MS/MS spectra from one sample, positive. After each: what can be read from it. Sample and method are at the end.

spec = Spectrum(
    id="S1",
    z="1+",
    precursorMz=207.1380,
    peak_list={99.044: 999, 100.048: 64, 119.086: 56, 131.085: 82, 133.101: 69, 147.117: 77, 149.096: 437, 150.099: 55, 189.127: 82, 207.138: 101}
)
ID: Composition C13H19O2+; not identified further. (p = 0.99). Eluted at 3.0 min.
Annotated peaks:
99.044 C5H7O2+
119.086 C9H11+
131.085 C10H11+
133.101 C10H13+
147.117 C11H15+
149.096 C10H13O+
189.127 C13H17O+
207.138 C13H19O2+ (precursor)

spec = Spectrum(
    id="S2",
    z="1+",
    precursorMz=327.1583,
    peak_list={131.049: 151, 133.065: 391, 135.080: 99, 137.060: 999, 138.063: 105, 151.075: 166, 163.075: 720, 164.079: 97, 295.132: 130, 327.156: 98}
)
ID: Composition C20H23O4+; not identified further. (p = 1.00). Eluted at 2.9 min.
Annotated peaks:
131.049 C9H7O+
133.065 C9H9O+
135.080 C9H11O+
137.060 C8H9O2+
151.075 C9H11O2+
163.075 C10H11O2+
327.156 C20H23O4+ (precursor)
Candidates, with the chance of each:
Secoisolariciresinol, COc1cc(CC(CO)C(CO)Cc2ccc(O)c(OC)c2)ccc1O as [M+H-2H2O]+, p=0.30
COc1ccc2c(c1)CC(C1COc3ccc(OC)cc3C1)CO2 as [M+H]+, p=0.03
other, p=0.67

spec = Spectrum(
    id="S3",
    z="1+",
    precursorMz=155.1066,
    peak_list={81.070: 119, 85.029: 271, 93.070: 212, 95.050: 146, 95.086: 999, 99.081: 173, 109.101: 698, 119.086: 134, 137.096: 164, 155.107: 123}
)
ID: Composition C9H15O2+; not identified further. (p = 1.00). Eluted at 3.3 min.
Annotated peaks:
81.070 C6H9+
85.029 C4H5O2+
93.070 C7H9+
95.050 C6H7O+
95.086 C7H11+
99.081 C6H11O+
109.101 C8H13+
119.086 C9H11+
137.096 C9H13O+
155.107 C9H15O2+ (precursor)

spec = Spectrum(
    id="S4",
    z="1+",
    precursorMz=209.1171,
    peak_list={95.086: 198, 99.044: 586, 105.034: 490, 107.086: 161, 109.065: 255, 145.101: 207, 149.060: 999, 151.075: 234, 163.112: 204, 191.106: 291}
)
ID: Composition C12H17O3+; not identified further. (p = 1.00). Eluted at 2.9 min.
Annotated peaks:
95.086 C7H11+
99.044 C5H7O2+
105.034 C7H5O+
107.086 C8H11+
109.065 C7H9O+
145.101 C11H13+
149.060 C9H9O2+
151.075 C9H11O2+
163.112 C11H15O+
191.106 C12H15O2+

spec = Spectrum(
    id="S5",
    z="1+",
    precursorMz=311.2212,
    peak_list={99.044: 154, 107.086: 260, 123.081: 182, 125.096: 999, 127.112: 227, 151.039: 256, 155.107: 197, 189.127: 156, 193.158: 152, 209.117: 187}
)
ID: Composition C18H31O4+; not identified further. (p = 1.00). Eluted at 3.5 min.
Annotated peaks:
99.044 C5H7O2+
107.086 C8H11+
123.081 C8H11O+
125.096 C8H13O+
127.112 C8H15O+
151.039 C8H7O3+
155.107 C9H15O2+
193.158 C13H21O+
209.117 C12H17O3+

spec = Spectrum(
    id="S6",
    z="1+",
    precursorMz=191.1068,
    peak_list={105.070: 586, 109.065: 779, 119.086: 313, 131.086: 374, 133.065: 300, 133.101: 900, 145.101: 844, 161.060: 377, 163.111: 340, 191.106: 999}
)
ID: Composition C12H15O2+; not identified further. (p = 1.00). Eluted at 3.1 min.
Annotated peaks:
105.070 C8H9+
109.065 C7H9O+
119.086 C9H11+
131.086 C10H11+
133.065 C9H9O+
133.101 C10H13+
145.101 C11H13+
161.060 C10H9O2+
163.111 C11H15O+
191.106 C12H15O2+ (precursor)

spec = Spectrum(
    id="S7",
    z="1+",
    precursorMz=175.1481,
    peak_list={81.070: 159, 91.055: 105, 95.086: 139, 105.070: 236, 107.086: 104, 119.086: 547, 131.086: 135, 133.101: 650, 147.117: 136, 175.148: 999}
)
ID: Composition C13H19+; not identified further. (p = 1.00). Eluted at 3.6 min.
Annotated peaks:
81.070 C6H9+
91.055 C7H7+
95.086 C7H11+
105.070 C8H9+
107.086 C8H11+
119.086 C9H11+
131.086 C10H11+
133.101 C10H13+
147.117 C11H15+
175.148 C13H19+ (precursor)
Candidates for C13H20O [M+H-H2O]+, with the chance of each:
2,5,5-trimethyl-1,3,6,7-tetrahydronaphthalen-2-ol, CC1(O)CC=C2C(=CCCC2(C)C)C1, p=0.12
CC1=CC2=CC(O)CC(C)(C)C2CC1 (in silico), p=0.03
other, p=0.85

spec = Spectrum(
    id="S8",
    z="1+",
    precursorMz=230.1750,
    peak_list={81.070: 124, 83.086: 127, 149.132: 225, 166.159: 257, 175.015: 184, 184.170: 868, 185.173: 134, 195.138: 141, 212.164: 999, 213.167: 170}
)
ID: Ion C12H24NO3+, likely [M+H]+ of C12H23NO3; structure open. Class: Fatty Acyls. (p = 0.94). Eluted at 3.4 min.
Annotated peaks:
81.070 C6H9+
83.086 C6H11+
149.132 C11H17+
166.159 C11H20N+
184.170 C11H22NO+
195.138 C12H19O2+
212.164 C12H22NO2+
Candidates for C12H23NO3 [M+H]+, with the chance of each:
12-amino-12-oxododecanoic acid, NC(=O)CCCCCCCCCCC(=O)O (in silico), p=0.21
other, p=0.79

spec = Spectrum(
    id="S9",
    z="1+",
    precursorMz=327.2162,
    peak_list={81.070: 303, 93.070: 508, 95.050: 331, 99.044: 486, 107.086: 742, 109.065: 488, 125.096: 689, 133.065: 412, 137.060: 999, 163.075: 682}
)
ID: Ion C18H31O5+, likely [M+H]+ of C18H30O5; structure open. (p = 0.95). Eluted at 3.0 min.
Annotated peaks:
81.070 C6H9+
93.070 C7H9+
95.050 C6H7O+
99.044 C5H7O2+
107.086 C8H11+
109.065 C7H9O+
125.096 C8H13O+
133.065 C9H9O+
137.060 C8H9O2+
163.075 C10H11O2+

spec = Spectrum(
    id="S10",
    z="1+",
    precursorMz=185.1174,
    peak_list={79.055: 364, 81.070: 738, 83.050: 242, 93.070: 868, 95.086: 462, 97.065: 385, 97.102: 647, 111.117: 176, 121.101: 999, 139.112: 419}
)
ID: Ion C10H17O3+, likely [M+H]+ of C10H16O3; structure open. (p = 0.87). Eluted at 3.2 min.
Annotated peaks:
79.055 C6H7+
81.070 C6H9+
83.050 C5H7O+
93.070 C7H9+
95.086 C7H11+
97.065 C6H9O+
97.102 C7H13+
111.117 C8H15+
121.101 C9H13+
139.112 C9H15O+

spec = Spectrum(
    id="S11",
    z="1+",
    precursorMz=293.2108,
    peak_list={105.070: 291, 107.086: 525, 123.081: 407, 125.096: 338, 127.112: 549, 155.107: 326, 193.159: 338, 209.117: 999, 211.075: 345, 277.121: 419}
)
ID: Composition C18H29O3+; not identified further. (p = 0.99). Eluted at 3.4 min.
Annotated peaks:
105.070 C8H9+
107.086 C8H11+
123.081 C8H11O+
125.096 C8H13O+
127.112 C8H15O+
155.107 C9H15O2+
193.159 C13H21O+
209.117 C12H17O3+

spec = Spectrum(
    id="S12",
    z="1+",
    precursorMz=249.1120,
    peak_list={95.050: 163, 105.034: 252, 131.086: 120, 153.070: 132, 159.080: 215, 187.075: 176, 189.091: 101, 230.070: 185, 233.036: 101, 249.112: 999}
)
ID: Composition C14H17O4+; not identified further. (p = 0.99). Eluted at 3.0 min.
Annotated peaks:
95.050 C6H7O+
105.034 C7H5O+
131.086 C10H11+
153.070 C12H9+
159.080 C11H11O+
187.075 C12H11O2+
189.091 C12H13O2+
249.112 C14H17O4+ (precursor)

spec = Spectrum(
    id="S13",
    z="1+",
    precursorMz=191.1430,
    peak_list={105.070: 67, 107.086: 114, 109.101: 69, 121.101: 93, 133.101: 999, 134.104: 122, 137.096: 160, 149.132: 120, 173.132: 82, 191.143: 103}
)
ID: Composition C13H19O+; not identified further. (p = 1.00). Eluted at 3.2 min.
Annotated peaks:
105.070 C8H9+
107.086 C8H11+
109.101 C8H13+
121.101 C9H13+
133.101 C10H13+
137.096 C9H13O+
149.132 C11H17+
173.132 C13H17+
191.143 C13H19O+ (precursor)
Candidates, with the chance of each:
CC1=CC(=O)CC(C)(C)C1C=CC(C)O as [M+H-H2O]+, p=0.04
4-(2,6,6-Trimethylcyclohexa-1,3-dienyl)but-3-en-2-one, CC(=O)C=CC1=C(C)C=CCC1(C)C as [M+H]+, p=0.04
CC(=O)C=CC1C(C)=CCC(O)C1(C)C as [M+H-H2O]+, p=0.04
Megastigmatrienone, C=CC=CC1C(C)=CC(=O)CC1(C)C as [M+H]+, p=0.03
other, p=0.85

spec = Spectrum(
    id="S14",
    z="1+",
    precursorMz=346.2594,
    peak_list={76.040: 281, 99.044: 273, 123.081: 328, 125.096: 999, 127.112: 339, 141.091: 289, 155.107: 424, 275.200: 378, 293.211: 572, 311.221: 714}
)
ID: Composition C18H36NO5+; not identified further. (p = 0.96). Eluted at 3.5 min.
Annotated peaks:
99.044 C5H7O2+
123.081 C8H11O+
125.096 C8H13O+
127.112 C8H15O+
141.091 C8H13O2+
155.107 C9H15O2+

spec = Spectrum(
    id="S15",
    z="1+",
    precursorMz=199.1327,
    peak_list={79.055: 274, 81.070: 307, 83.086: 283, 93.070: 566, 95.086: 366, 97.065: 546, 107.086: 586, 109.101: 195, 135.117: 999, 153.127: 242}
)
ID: Composition C11H19O3+; not identified further. (p = 1.00). Eluted at 3.6 min.
Annotated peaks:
79.055 C6H7+
81.070 C6H9+
83.086 C6H11+
93.070 C7H9+
95.086 C7H11+
97.065 C6H9O+
107.086 C8H11+
109.101 C8H13+
135.117 C10H15+
153.127 C10H17O+

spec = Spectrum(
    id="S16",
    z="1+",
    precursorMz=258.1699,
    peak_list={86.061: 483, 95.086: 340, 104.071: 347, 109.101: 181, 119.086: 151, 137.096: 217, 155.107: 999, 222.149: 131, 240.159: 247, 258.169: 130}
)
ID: Ion C13H24NO4+, likely [M+H]+ of C13H23NO4; structure open. (p = 0.89). Eluted at 3.1 min.
Annotated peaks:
86.061 C4H8NO+
95.086 C7H11+
104.071 C4H10NO2+
109.101 C8H13+
119.086 C9H11+
137.096 C9H13O+
155.107 C9H15O2+
222.149 C13H20NO2+
240.159 C13H22NO3+
258.169 C13H24NO4+ (precursor)

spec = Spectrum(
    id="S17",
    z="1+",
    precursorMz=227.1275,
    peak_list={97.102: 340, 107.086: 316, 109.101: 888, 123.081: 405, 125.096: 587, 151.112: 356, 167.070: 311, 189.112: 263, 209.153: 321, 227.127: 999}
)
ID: Composition C12H19O4+; not identified further. (p = 0.99). Eluted at 3.6 min.
Annotated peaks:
97.102 C7H13+
107.086 C8H11+
109.101 C8H13+
123.081 C8H11O+
125.096 C8H13O+
151.112 C10H15O+
167.070 C9H11O3+
189.112 C9H17O4+
227.127 C12H19O4+ (precursor)

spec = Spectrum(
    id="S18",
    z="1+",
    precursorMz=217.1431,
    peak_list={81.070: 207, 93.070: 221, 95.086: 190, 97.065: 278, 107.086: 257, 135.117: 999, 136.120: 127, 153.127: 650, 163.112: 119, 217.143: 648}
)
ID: Composition C11H21O4+; not identified further. (p = 1.00). Eluted at 3.6 min.
Annotated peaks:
81.070 C6H9+
93.070 C7H9+
95.086 C7H11+
97.065 C6H9O+
107.086 C8H11+
135.117 C10H15+
153.127 C10H17O+
163.112 C11H15O+
217.143 C11H21O4+ (precursor)

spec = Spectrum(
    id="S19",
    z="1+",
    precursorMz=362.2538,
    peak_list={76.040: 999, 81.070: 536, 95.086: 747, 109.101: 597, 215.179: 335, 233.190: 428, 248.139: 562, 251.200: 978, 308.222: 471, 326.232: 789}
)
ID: Ion C18H36NO6+, likely [M+H]+ of C18H35NO6; structure open. (p = 0.97). Eluted at 2.9 min.
Annotated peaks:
76.040 C2H6NO2+
81.070 C6H9+
95.086 C7H11+
109.101 C8H13+
215.179 C16H23+
233.190 C16H25O+
251.200 C16H27O2+
Candidates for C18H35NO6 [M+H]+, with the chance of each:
O=C(O)CNC(=O)CCCCCCCC(O)C(O)CCCCCCO (in silico), p=0.16
other, p=0.84

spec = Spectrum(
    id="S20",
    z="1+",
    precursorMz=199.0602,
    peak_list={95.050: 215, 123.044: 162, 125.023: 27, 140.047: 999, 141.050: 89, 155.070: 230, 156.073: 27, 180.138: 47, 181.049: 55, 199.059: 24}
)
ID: Putatively Syringic acid (C9H10O5, [M+H]+): COc1cc(C(=O)O)cc(OC)c1O. Eluted at 2.9 min.
Annotated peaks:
95.050 C6H7O+
123.044 C7H7O2+
125.023 C6H5O3+
140.047 C7H8O3+•
155.070 C8H11O3+
181.049 C9H9O4+
199.059 C9H11O5+ (precursor)

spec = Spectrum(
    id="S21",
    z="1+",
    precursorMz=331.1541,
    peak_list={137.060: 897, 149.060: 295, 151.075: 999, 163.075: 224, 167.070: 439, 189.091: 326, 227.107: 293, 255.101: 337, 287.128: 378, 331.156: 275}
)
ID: Composition C19H23O5+; not identified further. (p = 1.00). Eluted at 3.1 min.
Annotated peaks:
137.060 C8H9O2+
149.060 C9H9O2+
151.075 C9H11O2+
163.075 C10H11O2+
167.070 C9H11O3+
189.091 C12H13O2+
227.107 C15H15O2+
287.128 C17H19O4+
331.156 C19H23O5+ (precursor)

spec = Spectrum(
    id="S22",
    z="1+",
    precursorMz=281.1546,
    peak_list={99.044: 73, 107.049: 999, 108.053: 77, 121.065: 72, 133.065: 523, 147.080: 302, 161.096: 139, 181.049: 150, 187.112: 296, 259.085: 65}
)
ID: Composition C19H21O2+; not identified further. (p = 0.98). Eluted at 3.2 min.
Annotated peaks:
99.044 C5H7O2+
107.049 C7H7O+
121.065 C8H9O+
133.065 C9H9O+
147.080 C10H11O+
161.096 C11H13O+
187.112 C13H15O+

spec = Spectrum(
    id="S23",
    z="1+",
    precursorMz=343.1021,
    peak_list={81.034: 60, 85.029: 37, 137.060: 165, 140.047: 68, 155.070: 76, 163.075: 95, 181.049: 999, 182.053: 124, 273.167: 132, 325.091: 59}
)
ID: Composition C15H19O9+; not identified further. (p = 1.00). Eluted at 3.0 min.
Annotated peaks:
81.034 C5H5O+
137.060 C8H9O2+
155.070 C8H11O3+
163.075 C10H11O2+
181.049 C9H9O4+

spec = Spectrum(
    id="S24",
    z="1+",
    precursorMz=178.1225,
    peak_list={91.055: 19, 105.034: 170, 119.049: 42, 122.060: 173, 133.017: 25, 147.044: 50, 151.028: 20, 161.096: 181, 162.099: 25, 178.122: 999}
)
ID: Ion C11H16NO+, likely [M+H]+ of C11H15NO; structure open. (p = 0.85). Eluted at 3.7 min.
Annotated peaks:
91.055 C7H7+
105.034 C7H5O+
119.049 C8H7O+
122.060 C7H8NO+
161.096 C11H13O+
178.122 C11H16NO+ (precursor)

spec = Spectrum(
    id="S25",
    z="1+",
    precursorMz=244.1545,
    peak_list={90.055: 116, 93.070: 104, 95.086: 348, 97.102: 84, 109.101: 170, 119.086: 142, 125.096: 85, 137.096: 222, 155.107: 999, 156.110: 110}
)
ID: Composition C12H22NO4+; not identified further. (p = 1.00). Eluted at 3.2 min.
Annotated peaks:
90.055 C3H8NO2+
93.070 C7H9+
95.086 C7H11+
97.102 C7H13+
109.101 C8H13+
119.086 C9H11+
125.096 C8H13O+
137.096 C9H13O+
155.107 C9H15O2+

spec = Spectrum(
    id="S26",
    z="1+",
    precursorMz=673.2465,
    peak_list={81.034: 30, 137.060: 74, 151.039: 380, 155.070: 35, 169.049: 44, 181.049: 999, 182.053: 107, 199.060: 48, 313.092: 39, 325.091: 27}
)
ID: Composition C34H41O14+; not identified further. (p = 0.97). Eluted at 3.1 min.
Annotated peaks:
137.060 C8H9O2+
151.039 C8H7O3+
169.049 C8H9O4+
181.049 C9H9O4+
199.060 C9H11O5+

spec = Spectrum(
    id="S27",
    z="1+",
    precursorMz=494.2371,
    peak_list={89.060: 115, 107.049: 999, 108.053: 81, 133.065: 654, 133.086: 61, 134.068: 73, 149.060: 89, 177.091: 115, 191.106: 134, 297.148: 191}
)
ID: C25H32O9, seen as [M+NH4]+. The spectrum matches 1,7-bis(4-hydroxyphenyl)-5-[(2R,3R,4S,5S,6R)-3,4,5-trihydroxy-6-(hydroxymethyl)oxan-2-yl]oxyheptan-3-one, c1cc(O)ccc1CCC(CC(=O)CCc1ccc(O)cc1)OC1OC(CO)C(O)C(O)C1O (MSI level 2). No standard was run, so an isomer is possible. Eluted at 2.9 min.
Annotated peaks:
107.049 C7H7O+
133.065 C9H9O+
149.060 C9H9O2+
177.091 C11H13O2+
191.106 C12H15O2+

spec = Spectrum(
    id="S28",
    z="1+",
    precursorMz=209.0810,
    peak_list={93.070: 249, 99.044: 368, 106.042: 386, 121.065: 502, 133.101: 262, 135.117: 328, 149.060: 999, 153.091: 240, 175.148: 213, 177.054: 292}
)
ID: Composition C11H13O4+; not identified further. (p = 1.00). Eluted at 3.6 min.
Annotated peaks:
93.070 C7H9+
99.044 C5H7O2+
106.042 C7H6O+•
121.065 C8H9O+
149.060 C9H9O2+
153.091 C9H13O2+
177.054 C10H9O3+

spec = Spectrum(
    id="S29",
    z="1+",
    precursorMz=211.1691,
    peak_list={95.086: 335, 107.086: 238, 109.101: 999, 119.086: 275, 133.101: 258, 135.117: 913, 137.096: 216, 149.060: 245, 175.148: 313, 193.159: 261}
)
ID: Composition C13H23O2+; not identified further. (p = 1.00). Eluted at 3.2 min.
Annotated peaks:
95.086 C7H11+
107.086 C8H11+
109.101 C8H13+
133.101 C10H13+
135.117 C10H15+
137.096 C9H13O+
175.148 C13H19+
193.159 C13H21O+

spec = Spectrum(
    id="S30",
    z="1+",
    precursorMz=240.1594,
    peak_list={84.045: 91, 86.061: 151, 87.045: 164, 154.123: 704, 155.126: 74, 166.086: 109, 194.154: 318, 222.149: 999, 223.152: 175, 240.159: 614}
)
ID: Composition C13H22NO3+; not identified further. (p = 1.00). Eluted at 3.1 min.
Annotated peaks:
84.045 C4H6NO+
86.061 C4H8NO+
87.045 C4H7O2+
154.123 C9H16NO+
166.086 C9H12NO2+
194.154 C12H20NO+
222.149 C13H20NO2+
240.159 C13H22NO3+ (precursor)

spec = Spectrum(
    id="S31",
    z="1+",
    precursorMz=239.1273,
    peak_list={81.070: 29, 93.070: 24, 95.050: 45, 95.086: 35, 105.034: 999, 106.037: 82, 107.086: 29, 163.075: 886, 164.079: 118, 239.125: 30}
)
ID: Ion C13H19O4+, likely [M+H]+ of C13H18O4; structure open. (p = 0.96). Eluted at 3.6 min.
Annotated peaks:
95.050 C6H7O+
105.034 C7H5O+
163.075 C10H11O2+

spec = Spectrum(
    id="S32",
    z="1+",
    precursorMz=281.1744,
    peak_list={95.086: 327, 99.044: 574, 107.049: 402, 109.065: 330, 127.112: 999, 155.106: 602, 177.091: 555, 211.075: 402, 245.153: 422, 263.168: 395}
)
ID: Ion C16H25O4+, likely [M+H]+ of C16H24O4; structure open. (p = 0.95). Eluted at 3.5 min.
Annotated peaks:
95.086 C7H11+
99.044 C5H7O2+
107.049 C7H7O+
109.065 C7H9O+
127.112 C8H15O+
155.106 C9H15O2+
177.091 C11H13O2+
245.153 C16H21O2+

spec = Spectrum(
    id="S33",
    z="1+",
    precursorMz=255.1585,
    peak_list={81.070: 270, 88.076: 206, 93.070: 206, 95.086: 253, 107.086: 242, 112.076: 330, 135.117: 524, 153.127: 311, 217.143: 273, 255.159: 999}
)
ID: Composition C14H23O4+; not identified further. (p = 0.97). Eluted at 3.4 min.
Annotated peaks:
81.070 C6H9+
93.070 C7H9+
95.086 C7H11+
107.086 C8H11+
135.117 C10H15+
153.127 C10H17O+
217.143 C11H21O4+
255.159 C14H23O4+ (precursor)

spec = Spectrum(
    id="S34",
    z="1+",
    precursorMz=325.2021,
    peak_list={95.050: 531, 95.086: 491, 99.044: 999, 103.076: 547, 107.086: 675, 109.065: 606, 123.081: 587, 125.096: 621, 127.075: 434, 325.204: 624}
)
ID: No annotation. Eluted at 3.1 min.

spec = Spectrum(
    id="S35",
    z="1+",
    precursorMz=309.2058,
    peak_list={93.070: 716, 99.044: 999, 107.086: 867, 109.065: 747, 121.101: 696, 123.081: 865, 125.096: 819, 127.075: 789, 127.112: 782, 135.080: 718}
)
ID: Composition C18H29O4+; not identified further. (p = 1.00). Eluted at 3.0 min.
Annotated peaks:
93.070 C7H9+
99.044 C5H7O2+
107.086 C8H11+
109.065 C7H9O+
121.101 C9H13+
123.081 C8H11O+
125.096 C8H13O+
127.075 C7H11O2+
127.112 C8H15O+
135.080 C9H11O+

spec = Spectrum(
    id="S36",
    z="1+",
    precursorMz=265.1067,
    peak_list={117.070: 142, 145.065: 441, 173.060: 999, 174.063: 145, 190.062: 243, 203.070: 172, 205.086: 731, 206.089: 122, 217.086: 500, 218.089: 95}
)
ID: Composition C14H17O5+; not identified further. (p = 1.00). Eluted at 3.3 min.
Annotated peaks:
117.070 C9H9+
145.065 C10H9O+
173.060 C11H9O2+
190.062 C11H10O3+•
203.070 C12H11O3+
205.086 C12H13O3+
217.086 C13H13O3+

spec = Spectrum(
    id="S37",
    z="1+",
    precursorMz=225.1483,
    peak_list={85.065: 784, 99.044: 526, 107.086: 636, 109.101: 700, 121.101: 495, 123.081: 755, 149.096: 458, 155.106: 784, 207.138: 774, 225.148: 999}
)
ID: Composition C13H21O3+; not identified further. (p = 1.00). Eluted at 3.4 min.
Annotated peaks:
85.065 C5H9O+
99.044 C5H7O2+
107.086 C8H11+
109.101 C8H13+
121.101 C9H13+
123.081 C8H11O+
149.096 C10H13O+
155.106 C9H15O2+
207.138 C13H19O2+
225.148 C13H21O3+ (precursor)

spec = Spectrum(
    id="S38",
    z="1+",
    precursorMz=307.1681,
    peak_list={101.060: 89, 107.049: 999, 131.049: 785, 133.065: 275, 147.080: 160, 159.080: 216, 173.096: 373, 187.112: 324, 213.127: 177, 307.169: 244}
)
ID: Composition C21H23O2+; not identified further. (p = 0.98). Eluted at 3.3 min.
Annotated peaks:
101.060 C5H9O2+
107.049 C7H7O+
131.049 C9H7O+
133.065 C9H9O+
147.080 C10H11O+
159.080 C11H11O+
173.096 C12H13O+
187.112 C13H15O+
213.127 C15H17O+
307.169 C21H23O2+ (precursor)

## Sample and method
Source given for the study: environmental samples
Acquired on: Q-Exactive
Preparation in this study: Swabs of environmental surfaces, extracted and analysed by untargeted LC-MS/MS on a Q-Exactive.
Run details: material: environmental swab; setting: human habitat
Data set: MS Human Habitat Group 2
Tags: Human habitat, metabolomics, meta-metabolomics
